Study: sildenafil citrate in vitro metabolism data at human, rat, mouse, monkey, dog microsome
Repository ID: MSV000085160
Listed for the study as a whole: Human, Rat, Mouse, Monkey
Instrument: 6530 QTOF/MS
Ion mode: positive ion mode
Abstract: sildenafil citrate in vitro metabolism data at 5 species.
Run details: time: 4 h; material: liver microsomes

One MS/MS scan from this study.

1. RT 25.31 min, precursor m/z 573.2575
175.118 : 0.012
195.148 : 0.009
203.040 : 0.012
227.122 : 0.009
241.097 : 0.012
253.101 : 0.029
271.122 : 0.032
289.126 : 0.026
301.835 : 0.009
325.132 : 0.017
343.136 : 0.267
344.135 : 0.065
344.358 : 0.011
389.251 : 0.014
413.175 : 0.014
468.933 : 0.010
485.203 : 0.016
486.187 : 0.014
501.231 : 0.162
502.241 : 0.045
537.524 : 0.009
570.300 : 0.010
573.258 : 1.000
Assigned ions: 344.135 C14H17F3N5O2+, 343.136 C21H16FN4+, 325.132 C17H17N4O3+, 271.122 C11H16FN4O3+. Formula only (level 4): C27H31F3N8O3, [M+H]+.
